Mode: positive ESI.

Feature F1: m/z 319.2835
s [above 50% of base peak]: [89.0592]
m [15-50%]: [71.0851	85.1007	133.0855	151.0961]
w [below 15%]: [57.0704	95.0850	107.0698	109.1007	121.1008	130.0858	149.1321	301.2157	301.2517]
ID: Formula C18H38O4, ion [M+H]+. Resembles Triethylene Glycol Monododecyl Ether (CCCCCCCCCCCCOCCOCCOCCO) but not peak for peak; possibly an isomer. Branching and double-bond position are not determined by this spectrum. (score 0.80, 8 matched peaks). Retention time: 543 s.
Fragment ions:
- 57.0704: C4H9+
- 71.0851: C5H11+
- 85.1007: C6H13+
- 107.0698: C4H11O3+
- 151.0961: C6H15O4+

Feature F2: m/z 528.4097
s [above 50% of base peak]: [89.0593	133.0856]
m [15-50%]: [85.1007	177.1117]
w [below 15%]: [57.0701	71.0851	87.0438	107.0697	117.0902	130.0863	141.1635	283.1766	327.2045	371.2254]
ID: Ion C26H58NO9+, likely [M+NH4]+ of C26H54O9; structure open. Retention time: 566 s.
Candidates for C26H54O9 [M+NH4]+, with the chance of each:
- CCCCCCCCCCC(O)COCCOCCOCCOCCOCCOCCOCCO: 0.15
- OCCCCCCCCCCCCOCCOCCOCCOCCOCCOCCOCCO (in silico): 0.05
- CCCCCCCCCCCC(O)OCCOCCOCCOCCOCCOCCOCCO (in silico): 0.03
- something else: 0.77
Fragment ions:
- 57.0701: C4H9+
- 71.0851: C5H11+
- 85.1007: C6H13+
- 87.0438: C4H7O2+
- 89.0593: C4H9O2+
- 107.0697: C4H11O3+
- 117.0902: C6H13O2+
- 133.0856: C6H13O3+
- 177.1117: C8H17O4+
- 371.2254: C16H35O9+

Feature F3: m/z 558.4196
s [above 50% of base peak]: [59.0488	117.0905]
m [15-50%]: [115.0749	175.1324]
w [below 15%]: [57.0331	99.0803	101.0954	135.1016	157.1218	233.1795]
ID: C27H56O10, seen as [M+NH4]+; assigned to PPG (9), CC(O)COC(C)COC(C)COC(C)COC(C)COC(C)COC(C)COC(C)COC(C)CO. Retention time: 476 s.
Candidates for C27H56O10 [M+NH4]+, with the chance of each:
- PPG (9), CC(O)COC(C)COC(C)COC(C)COC(C)COC(C)COC(C)COC(C)COC(C)CO: 0.95
- something else: 0.05
Fragment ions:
- 57.0331: C3H5O+
- 59.0488: C3H7O+
- 99.0803: C6H11O+
- 101.0954: C6H13O+
- 115.0749: C6H11O2+
- 117.0905: C6H13O2+
- 157.1218: C9H17O2+
- 175.1324: C9H19O3+

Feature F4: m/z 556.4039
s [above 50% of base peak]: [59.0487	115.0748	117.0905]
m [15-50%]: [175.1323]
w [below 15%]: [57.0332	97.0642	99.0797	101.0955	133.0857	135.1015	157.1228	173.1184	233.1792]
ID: Ion C27H58NO10+, likely [M+NH4]+ of C27H54O10; structure open. Retention time: 483 s.
Candidates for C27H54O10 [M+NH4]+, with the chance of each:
- CC(O)COC(C)COC(C)COC(C)COC(C)COC(C)COC(C)COC(C)COCC1CO1 (in silico): 0.11
- CC(CO)OCC(C)OCC(C)OCC(C)OCC(C)OCC(C)OCC(C)OCC(C)OCC1CO1 (in silico): 0.03
- something else: 0.86
Fragment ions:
- 57.0332: C3H5O+
- 59.0487: C3H7O+
- 97.0642: C6H9O+
- 99.0797: C6H11O+
- 101.0955: C6H13O+
- 115.0748: C6H11O2+
- 117.0905: C6H13O2+
- 175.1323: C9H19O3+

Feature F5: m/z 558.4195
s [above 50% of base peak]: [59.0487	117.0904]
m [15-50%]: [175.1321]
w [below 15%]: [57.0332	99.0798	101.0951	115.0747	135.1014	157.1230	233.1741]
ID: C27H56O10, seen as [M+NH4]+; assigned to PPG (9), CC(O)COC(C)COC(C)COC(C)COC(C)COC(C)COC(C)COC(C)COC(C)CO. Class: Organooxygen compounds. Retention time: 463 s.
Candidates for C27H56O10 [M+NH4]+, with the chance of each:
- PPG (9), CC(O)COC(C)COC(C)COC(C)COC(C)COC(C)COC(C)COC(C)COC(C)CO: 0.95
- something else: 0.05
Fragment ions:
- 59.0487: C3H7O+
- 99.0798: C6H11O+
- 115.0747: C6H11O2+
- 117.0904: C6H13O2+
- 175.1321: C9H19O3+
- 233.1741: C12H25O4+

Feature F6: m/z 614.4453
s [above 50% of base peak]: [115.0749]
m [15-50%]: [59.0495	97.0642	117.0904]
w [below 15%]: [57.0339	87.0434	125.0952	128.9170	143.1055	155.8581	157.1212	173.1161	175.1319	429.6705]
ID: Ion C30H64NO11+, likely [M+NH4]+ of C30H60O11; structure open. Retention time: 516 s.
Candidates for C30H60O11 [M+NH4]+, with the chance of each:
- CC(O)COC(C)COC(C)COC(C)COC(C)COC(C)COC(C)COC(C)COC(C)COCC1CO1 (in silico): 0.13
- something else: 0.87
Fragment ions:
- 59.0495: C3H7O+
- 87.0434: C4H7O2+
- 97.0642: C6H9O+
- 115.0749: C6H11O2+
- 117.0904: C6H13O2+
- 175.1319: C9H19O3+

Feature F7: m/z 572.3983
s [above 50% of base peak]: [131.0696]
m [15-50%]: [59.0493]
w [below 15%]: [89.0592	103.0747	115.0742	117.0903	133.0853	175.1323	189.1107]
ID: Ion C27H58NO11+, likely [M+NH4]+ of C27H54O11; structure open. Class: Organooxygen compounds. Retention time: 468 s.
Candidates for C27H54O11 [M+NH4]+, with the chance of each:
- CC(O)COC(C)COC(C)COC(C)COC(C)COC(C)COC(C)COC(C)COC(C)C(=O)O (in silico): 0.21
- CC(O)COC(C)COC(C)COC(C)C(=O)OC(C)COC(C)COC(C)COC(C)COC(C)CO: 0.06
- CC(O)COC(C)COC(C)COC(C)COC(C)COC(C)COC(C)COC(C)COCCC(=O)O: 0.04
- something else: 0.69
Fragment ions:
- 59.0493: C3H7O+
- 103.0747: C5H11O2+
- 117.0903: C6H13O2+
- 131.0696: C6H11O3+
- 175.1323: C9H19O3+

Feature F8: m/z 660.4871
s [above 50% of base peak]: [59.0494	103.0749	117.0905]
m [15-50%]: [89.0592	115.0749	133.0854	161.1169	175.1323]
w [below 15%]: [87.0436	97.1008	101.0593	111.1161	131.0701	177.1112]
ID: Ion C32H70NO12+, likely [M+NH4]+ of C32H66O12; structure open. Class: Organooxygen compounds. Retention time: 498 s.
Fragment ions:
- 59.0494: C3H7O+
- 87.0436: C4H7O2+
- 89.0592: C4H9O2+
- 97.1008: C7H13+
- 101.0593: C5H9O2+
- 103.0749: C5H11O2+
- 111.1161: C8H15+
- 115.0749: C6H11O2+
- 117.0905: C6H13O2+
- 131.0701: C6H11O3+
- 133.0854: C6H13O3+
- 161.1169: C8H17O3+
- 175.1323: C9H19O3+
- 177.1112: C8H17O4+

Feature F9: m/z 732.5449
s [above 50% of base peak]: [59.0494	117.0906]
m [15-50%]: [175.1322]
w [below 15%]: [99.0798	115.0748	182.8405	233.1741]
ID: C36H74O13, seen as [M+NH4]+; assigned to PPG (12), CC(O)COC(C)COC(C)COC(C)COC(C)COC(C)COC(C)COC(C)COC(C)COC(C)COC(C)COC(C)CO. Class: Organooxygen compounds. Retention time: 542 s.
Candidates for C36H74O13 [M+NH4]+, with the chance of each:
- PPG (12), CC(O)COC(C)COC(C)COC(C)COC(C)COC(C)COC(C)COC(C)COC(C)COC(C)COC(C)COC(C)CO: 0.94
- something else: 0.06
Fragment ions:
- 59.0494: C3H7O+
- 99.0798: C6H11O+
- 115.0748: C6H11O2+
- 117.0906: C6H13O2+
- 175.1322: C9H19O3+
- 233.1741: C12H25O4+

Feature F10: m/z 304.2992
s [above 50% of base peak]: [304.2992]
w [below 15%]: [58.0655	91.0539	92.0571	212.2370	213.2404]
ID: [M]+ of C21H38N: Benzododecinium, CCCCCCCCCCCC[N+](C)(C)Cc1ccccc1, or an isomer much like it. Class: Benzene and substituted derivatives. Retention time: 545 s.
Candidates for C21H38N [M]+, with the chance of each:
- Benzododecinium, CCCCCCCCCCCC[N+](C)(C)Cc1ccccc1: 0.93
- something else: 0.07
Fragment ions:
- 58.0655: C3H8N+
- 91.0539: C7H7+
- 212.2370: C14H30N+
- 304.2992: precursor

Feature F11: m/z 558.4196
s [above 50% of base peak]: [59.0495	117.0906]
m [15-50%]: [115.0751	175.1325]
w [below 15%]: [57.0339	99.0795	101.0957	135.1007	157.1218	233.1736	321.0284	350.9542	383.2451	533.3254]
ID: C27H56O10, seen as [M+NH4]+; assigned to PPG (9), CC(O)COC(C)COC(C)COC(C)COC(C)COC(C)COC(C)COC(C)COC(C)CO. Class: Organooxygen compounds. Retention time: 474 s.
Candidates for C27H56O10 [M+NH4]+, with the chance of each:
- PPG (9), CC(O)COC(C)COC(C)COC(C)COC(C)COC(C)COC(C)COC(C)COC(C)CO: 0.93
- something else: 0.07
Fragment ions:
- 57.0339: C3H5O+
- 59.0495: C3H7O+
- 99.0795: C6H11O+
- 101.0957: C6H13O+
- 115.0751: C6H11O2+
- 117.0906: C6H13O2+
- 175.1325: C9H19O3+
- 233.1736: C12H25O4+

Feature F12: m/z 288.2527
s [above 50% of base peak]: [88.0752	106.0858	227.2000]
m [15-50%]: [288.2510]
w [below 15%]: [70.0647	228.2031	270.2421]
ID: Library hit: Lauryl diethanolamide; C16H33NO3; [M+H]+; CCCCCCCCCCCC(=O)N(CCO)CCO. Chain isomers are possible. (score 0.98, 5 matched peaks). Retention time: 518 s.
Fragment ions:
- 70.0647: C4H8N+
- 88.0752: C4H10NO+
- 106.0858: C4H12NO2+
- 227.2000: C14H27O2+
- 270.2421: C16H32NO2+
- 288.2510: precursor

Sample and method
Source given for the study: environmental samples
Acquired on: LTQ Orbitrap Elite
Study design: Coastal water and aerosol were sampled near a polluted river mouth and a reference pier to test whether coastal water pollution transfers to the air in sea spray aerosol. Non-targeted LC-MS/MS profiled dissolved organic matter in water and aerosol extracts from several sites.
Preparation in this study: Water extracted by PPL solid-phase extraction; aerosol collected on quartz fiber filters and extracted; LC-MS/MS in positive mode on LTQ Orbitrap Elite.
This injection: latitude and longitude as deposited: 32.58 N, 117.13 W; site: Imperial Beach; material: aerosol; method: LC-MS/MS positive mode, LTQ Orbitrap Elite; setting: coastal air
Data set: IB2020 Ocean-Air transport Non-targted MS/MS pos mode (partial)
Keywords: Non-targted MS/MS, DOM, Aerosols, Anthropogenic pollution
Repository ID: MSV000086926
